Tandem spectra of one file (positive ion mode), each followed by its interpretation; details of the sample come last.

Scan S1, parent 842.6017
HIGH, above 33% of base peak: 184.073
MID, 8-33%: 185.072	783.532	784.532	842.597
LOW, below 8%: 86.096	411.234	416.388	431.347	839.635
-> Composition C48H86NNaO7P+; not identified further. This ion alone may not settle the call. RT 11.0 min.
Annotated peaks: 86.096 C5H12N+; 416.388 C28H50NO+; 431.347 C26H48NaO3+; 784.532 C45H78NaO7P+•; 842.597 C48H86NNaO7P+ precursor

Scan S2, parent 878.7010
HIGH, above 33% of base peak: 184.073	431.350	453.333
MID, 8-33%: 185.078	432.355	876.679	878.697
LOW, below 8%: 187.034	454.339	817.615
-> ether phosphatidylcholine; PC O-44:5; C52H96NO7P; [M+H]+. RT 11.1 min.
Annotated peaks: 431.350 C28H47O3+; 878.697 C52H97NO7P+ precursor

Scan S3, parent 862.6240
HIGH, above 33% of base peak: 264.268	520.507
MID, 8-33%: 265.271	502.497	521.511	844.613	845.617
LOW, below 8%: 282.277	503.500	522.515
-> Hex2Cer 18:1;O2/16:0, C46H87NO13, [M+H]+ (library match). RT 11.1 min.
Annotated peaks: 264.268 C18H34N+; 282.277 C18H36NO+; 502.497 C34H64NO+; 520.507 C34H66NO2+; 844.613 C46H86NO12+ loss of H2O

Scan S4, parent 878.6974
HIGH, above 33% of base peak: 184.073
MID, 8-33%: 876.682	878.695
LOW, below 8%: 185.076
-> Level 3: PC O-44:5 | C52H96NO7P | [M+H]+. RT 11.2 min.

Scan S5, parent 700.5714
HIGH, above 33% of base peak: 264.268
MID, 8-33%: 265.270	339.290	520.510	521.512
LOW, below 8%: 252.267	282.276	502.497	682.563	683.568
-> Head-group and chain ions give hexosylceramide: HexCer 18:1;O2/16:0, C40H77NO8, [M+H]+. Double-bond positions are not determined. RT 11.2 min.
Annotated peaks: 252.267 C17H34N+; 264.268 C18H34N+; 339.290 C24H37N+•; 502.497 C34H64NO+ loss of C6H14O7

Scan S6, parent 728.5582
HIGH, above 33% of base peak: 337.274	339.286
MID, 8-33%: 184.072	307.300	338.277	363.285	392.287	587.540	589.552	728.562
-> Composition C41H79NO7P+; not identified further. Class: Glycerophospholipids. RT 11.4 min.
Annotated peaks: 307.300 C21H39O+; 337.274 C21H37O3+; 587.540 C39H71O3+ loss of C2H8NO4P; 589.552 C39H73O3+ loss of C2H6NO4P; 728.562 C41H79NO7P+ precursor

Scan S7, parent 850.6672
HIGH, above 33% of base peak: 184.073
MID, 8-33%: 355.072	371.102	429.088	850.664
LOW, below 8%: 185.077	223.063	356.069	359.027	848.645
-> C50H93NO7P+; most likely C50H92NO7P as [M+H]+. No structure assigned. Class: Glycerophospholipids. RT 11.4 min.

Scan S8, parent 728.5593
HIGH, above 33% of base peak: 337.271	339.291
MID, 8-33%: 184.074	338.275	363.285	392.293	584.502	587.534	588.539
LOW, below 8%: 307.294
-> Composition C41H79NO7P+; not identified further. RT 11.4 min.
Annotated peaks: 337.271 C21H37O3+; 339.291 C24H37N+•; 392.293 C27H38NO+; 584.502 C38H66NO3+ loss of C3H13O4P

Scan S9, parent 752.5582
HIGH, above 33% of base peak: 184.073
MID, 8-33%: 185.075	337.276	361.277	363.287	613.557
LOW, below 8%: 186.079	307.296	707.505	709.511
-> Composition C43H79NO7P+; not identified further. Class: Glycerophospholipids. RT 11.4 min.
Annotated peaks: 361.277 C26H35N+•; 363.287 C23H39O3+; 709.511 C41H74O7P+ loss of C2H5N

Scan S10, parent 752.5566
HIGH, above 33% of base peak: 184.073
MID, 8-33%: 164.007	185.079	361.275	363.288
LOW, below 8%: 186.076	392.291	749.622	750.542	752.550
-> Composition C43H79NO7P+; not identified further. Class: Glycerophospholipids. RT 11.5 min.
Annotated peaks: 361.275 C26H35N+•; 363.288 C23H39O3+; 752.550 C43H79NO7P+ precursor

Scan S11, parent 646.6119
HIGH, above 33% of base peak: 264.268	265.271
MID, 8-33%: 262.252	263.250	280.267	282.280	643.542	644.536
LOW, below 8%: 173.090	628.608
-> ceramide; Cer 42:3;O2; C42H79NO3; [M+H]+. RT 11.5 min.
Annotated peaks: 262.252 C18H32N+; 264.268 C18H34N+

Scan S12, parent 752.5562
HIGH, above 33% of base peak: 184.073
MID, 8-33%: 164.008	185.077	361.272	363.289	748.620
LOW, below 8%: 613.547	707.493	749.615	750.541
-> Composition C43H79NO7P+; not identified further. RT 11.5 min.
Annotated peaks: 361.272 C23H37O3+; 363.289 C23H39O3+

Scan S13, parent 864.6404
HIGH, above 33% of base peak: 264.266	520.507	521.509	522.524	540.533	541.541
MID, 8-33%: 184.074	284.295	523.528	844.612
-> C46H90NO13+; most likely C46H89NO13 as [M+H]+. No structure assigned. Class: Sphingolipids. RT 11.7 min.
Annotated peaks: 520.507 C34H66NO2+; 522.524 C34H68NO2+; 540.533 C34H70NO3+

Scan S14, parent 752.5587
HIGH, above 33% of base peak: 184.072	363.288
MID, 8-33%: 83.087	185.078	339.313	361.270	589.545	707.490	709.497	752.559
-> Composition C43H79NO7P+; not identified further. Class: Glycerophospholipids. RT 11.9 min.
Annotated peaks: 363.288 C23H39O3+; 752.559 C43H79NO7P+ precursor

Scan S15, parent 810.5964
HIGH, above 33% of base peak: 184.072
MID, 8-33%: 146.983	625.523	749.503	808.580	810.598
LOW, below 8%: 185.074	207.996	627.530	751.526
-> C46H85NO8P+; most likely C46H84NO8P as [M+H]+. No structure assigned. Class: Glycerophospholipids. RT 12.0 min.
Annotated peaks: 146.983 C4H4O4P+; 627.530 C41H71O4+ loss of C5H14NO4P; 751.526 C43H76O8P+ loss of C3H9N; 810.598 C46H85NO8P+ precursor

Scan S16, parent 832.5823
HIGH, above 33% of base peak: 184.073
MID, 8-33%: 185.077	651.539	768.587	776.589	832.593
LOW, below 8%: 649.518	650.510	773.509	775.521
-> Composition C46H84NNaO8P+; not identified further. Class: Glycerophospholipids. This ion alone may not settle the call. RT 12.0 min.
Annotated peaks: 649.518 C43H69O4+ loss of C3H15NNaO4P; 773.509 C43H75NaO8P+ loss of C3H9N; 775.521 C43H77NaO8P+ loss of C3H7N

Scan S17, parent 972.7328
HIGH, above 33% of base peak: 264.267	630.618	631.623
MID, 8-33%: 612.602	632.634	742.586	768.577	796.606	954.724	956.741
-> [M+H]+ of Hex2Cer 42:2;O2, C54H101NO13. RT 12.1 min.
Annotated peaks: 264.267 C18H34N+; 630.618 C42H80NO2+; 632.634 C42H82NO2+; 768.577 C40H82NO12+; 796.606 C46H84O10+•; 954.724 C54H100NO12+ loss of H2O

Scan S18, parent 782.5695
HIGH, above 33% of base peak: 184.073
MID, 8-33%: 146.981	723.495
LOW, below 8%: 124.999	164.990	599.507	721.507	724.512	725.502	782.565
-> Composition C42H82NNaO8P+; not identified further. Class: Glycerophospholipids. RT 12.1 min.
Annotated peaks: 146.981 C2H5NaO4P+; 782.565 C42H82NNaO8P+ precursor

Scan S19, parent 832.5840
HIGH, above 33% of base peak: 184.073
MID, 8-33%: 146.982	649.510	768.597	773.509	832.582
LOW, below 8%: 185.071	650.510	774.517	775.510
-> [M+H]+ of PC 40:7, C48H82NO8P. RT 12.1 min.
Annotated peaks: 773.509 C45H74O8P+ loss of C3H9N; 832.582 C48H83NO8P+ precursor

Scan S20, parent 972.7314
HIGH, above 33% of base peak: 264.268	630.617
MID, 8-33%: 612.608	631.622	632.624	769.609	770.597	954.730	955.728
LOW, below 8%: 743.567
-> C54H102NO13+; most likely C54H101NO13 as [M+H]+. No structure assigned. Class: Sphingolipids. RT 12.1 min.
Annotated peaks: 264.268 C18H34N+; 612.608 C42H78NO+; 630.617 C42H80NO2+; 743.567 C42H79O10+; 770.597 C40H84NO12+; 955.728 C54H101NO12+•

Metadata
Organism: Homo sapiens
Acquired on: maXis
Extract: ethyl acetate and methanol
Method: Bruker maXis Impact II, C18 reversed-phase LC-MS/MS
Clinical group: cystic fibrosis
Material: sputum
Dataset: Longitudinal CF Sputum Samples
